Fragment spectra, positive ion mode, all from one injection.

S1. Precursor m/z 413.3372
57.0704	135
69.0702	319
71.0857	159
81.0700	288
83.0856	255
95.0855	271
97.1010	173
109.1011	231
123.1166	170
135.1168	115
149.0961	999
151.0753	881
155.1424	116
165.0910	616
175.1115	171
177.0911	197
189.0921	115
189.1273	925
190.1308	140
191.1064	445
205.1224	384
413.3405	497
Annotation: Formula only (level 4): C23H44N2O4, [M+H]+. RT = 338 s.
Peak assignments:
- 413.3405: precursor
- 205.1224: C13H17O2+
- 191.1064: C12H15O2+
- 189.1273: C13H17O+
- 189.0921: C12H13O2+
- 177.0911: C11H13O2+
- 175.1115: C12H15O+
- 165.0910: C10H13O2+
- 155.1424: C10H19O+
- 151.0753: C9H11O2+
- 149.0961: C10H13O+
- 135.1168: C10H15+
- 123.1166: C9H15+
- 109.1011: C8H13+
- 97.1010: C7H13+
- 95.0855: C7H11+
- 83.0856: C6H11+
- 81.0700: C6H9+
- 71.0857: C5H11+
- 69.0702: C5H9+
- 57.0704: C4H9+

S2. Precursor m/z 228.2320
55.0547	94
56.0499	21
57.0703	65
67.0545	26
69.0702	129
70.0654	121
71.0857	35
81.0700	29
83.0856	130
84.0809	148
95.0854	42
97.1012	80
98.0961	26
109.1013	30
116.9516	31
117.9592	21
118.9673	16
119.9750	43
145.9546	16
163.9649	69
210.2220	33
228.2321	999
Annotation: Composition C14H30NO+; not identified further. RT = 340 s.
Peak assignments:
- 228.2321: precursor
- 210.2220: C14H28N+
- 109.1013: C8H13+
- 98.0961: C6H12N+
- 97.1012: C7H13+
- 95.0854: C7H11+
- 84.0809: C5H10N+
- 83.0856: C6H11+
- 81.0700: C6H9+
- 71.0857: C5H11+
- 70.0654: C4H8N+
- 69.0702: C5H9+
- 67.0545: C5H7+
- 57.0703: C4H9+
- 56.0499: C3H6N+
- 55.0547: C4H7+

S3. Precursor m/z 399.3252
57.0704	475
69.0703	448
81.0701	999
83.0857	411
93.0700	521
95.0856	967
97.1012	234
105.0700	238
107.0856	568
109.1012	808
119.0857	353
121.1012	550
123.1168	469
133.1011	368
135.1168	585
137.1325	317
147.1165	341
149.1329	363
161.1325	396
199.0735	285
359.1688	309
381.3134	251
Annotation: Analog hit: 24(S)-hydroxycholesterol | CC(C)C(O)CCC(C)C1CCC2C3CC=C4CC(O)CCC4(C)C3CCC12C | [M+H-H2O]+ | delta +13.9793 | +O -H2. Ion formula C27H43O2+. Likely change: CH2 oxidized to a carbonyl. The formula is firmer than the structure. RT = 336 s.
Peak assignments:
- 381.3134: C27H41O+
- 161.1325: C12H17+
- 149.1329: C11H17+
- 147.1165: C11H15+
- 137.1325: C10H17+
- 135.1168: C10H15+
- 133.1011: C10H13+
- 123.1168: C9H15+
- 119.0857: C9H11+
- 109.1012: C8H13+
- 107.0856: C8H11+
- 105.0700: C8H9+
- 97.1012: C7H13+
- 95.0856: C7H11+
- 93.0700: C7H9+
- 83.0857: C6H11+
- 81.0701: C6H9+
- 69.0703: C5H9+
- 57.0704: C4H9+

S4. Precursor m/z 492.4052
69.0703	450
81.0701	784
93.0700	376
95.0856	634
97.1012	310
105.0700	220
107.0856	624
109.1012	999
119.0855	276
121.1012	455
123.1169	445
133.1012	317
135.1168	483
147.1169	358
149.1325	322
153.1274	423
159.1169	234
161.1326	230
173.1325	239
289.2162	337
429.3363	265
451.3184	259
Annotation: Ion C30H54NO4+, likely [M+NH4]+ of C30H50O4; structure open. Likely class: Prenol lipids. RT = 333 s.
Peak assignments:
- 429.3363: C28H45O3+
- 289.2162: C19H29O2+
- 173.1325: C13H17+
- 161.1326: C12H17+
- 159.1169: C12H15+
- 153.1274: C10H17O+
- 149.1325: C11H17+
- 147.1169: C11H15+
- 135.1168: C10H15+
- 133.1012: C10H13+
- 123.1169: C9H15+
- 119.0855: C9H11+
- 109.1012: C8H13+
- 107.0856: C8H11+
- 105.0700: C8H9+
- 97.1012: C7H13+
- 95.0856: C7H11+
- 93.0700: C7H9+
- 81.0701: C6H9+
- 69.0703: C5H9+

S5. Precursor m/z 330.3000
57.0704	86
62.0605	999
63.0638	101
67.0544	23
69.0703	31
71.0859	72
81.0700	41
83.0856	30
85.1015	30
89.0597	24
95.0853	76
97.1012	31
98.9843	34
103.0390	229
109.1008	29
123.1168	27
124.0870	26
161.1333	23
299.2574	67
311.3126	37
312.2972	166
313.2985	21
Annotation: Composition C19H40NO3+; not identified further. RT = 343 s.
Peak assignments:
- 299.2574: C18H35O3+
- 103.0390: C4H7O3+
- 95.0853: C7H11+
- 81.0700: C6H9+
- 71.0859: C5H11+
- 62.0605: C2H8NO+
- 57.0704: C4H9+

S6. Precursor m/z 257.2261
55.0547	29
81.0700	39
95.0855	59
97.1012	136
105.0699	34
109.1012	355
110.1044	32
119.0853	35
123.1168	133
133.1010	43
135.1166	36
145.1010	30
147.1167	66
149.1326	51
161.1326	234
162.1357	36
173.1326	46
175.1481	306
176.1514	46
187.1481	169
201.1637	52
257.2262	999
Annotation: Composition C19H29+; not identified further. RT = 335 s.
Peak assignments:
- 257.2262: precursor
- 201.1637: C15H21+
- 187.1481: C14H19+
- 175.1481: C13H19+
- 173.1326: C13H17+
- 161.1326: C12H17+
- 149.1326: C11H17+
- 147.1167: C11H15+
- 145.1010: C11H13+
- 135.1166: C10H15+
- 133.1010: C10H13+
- 123.1168: C9H15+
- 119.0853: C9H11+
- 109.1012: C8H13+
- 105.0699: C8H9+
- 97.1012: C7H13+
- 95.0855: C7H11+
- 81.0700: C6H9+
- 55.0547: C4H7+

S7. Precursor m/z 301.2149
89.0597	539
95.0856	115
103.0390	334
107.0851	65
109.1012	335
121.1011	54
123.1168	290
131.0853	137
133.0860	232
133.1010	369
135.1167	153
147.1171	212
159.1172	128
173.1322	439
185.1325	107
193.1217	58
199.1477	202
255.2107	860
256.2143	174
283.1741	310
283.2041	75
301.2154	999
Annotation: Composition C20H29O2+; not identified further. Likely class: Prenol lipids. RT = 342 s.
Peak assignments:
- 301.2154: precursor
- 283.2041: C20H27O+
- 255.2107: C19H27+
- 199.1477: C15H19+
- 193.1217: C12H17O2+
- 185.1325: C14H17+
- 173.1322: C13H17+
- 159.1172: C12H15+
- 147.1171: C11H15+
- 135.1167: C10H15+
- 133.1010: C10H13+
- 131.0853: C10H11+
- 123.1168: C9H15+
- 109.1012: C8H13+
- 107.0851: C8H11+
- 95.0856: C7H11+

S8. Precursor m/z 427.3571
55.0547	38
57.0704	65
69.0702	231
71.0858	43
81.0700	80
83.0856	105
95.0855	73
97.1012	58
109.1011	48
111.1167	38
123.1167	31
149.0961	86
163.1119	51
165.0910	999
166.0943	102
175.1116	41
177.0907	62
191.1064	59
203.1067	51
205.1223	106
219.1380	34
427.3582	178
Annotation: Composition C29H47O2+; not identified further. RT = 344 s.
Peak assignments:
- 427.3582: precursor
- 205.1223: C13H17O2+
- 203.1067: C13H15O2+
- 191.1064: C12H15O2+
- 177.0907: C11H13O2+
- 175.1116: C12H15O+
- 165.0910: C10H13O2+
- 163.1119: C11H15O+
- 149.0961: C10H13O+
- 109.1011: C8H13+
- 97.1012: C7H13+
- 95.0855: C7H11+
- 83.0856: C6H11+
- 81.0700: C6H9+
- 71.0858: C5H11+
- 69.0702: C5H9+
- 57.0704: C4H9+

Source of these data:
Source: Rattus norvegicus
Mass spectrometer: Q Exactive
Material: feces
Project: ONR RatStudy
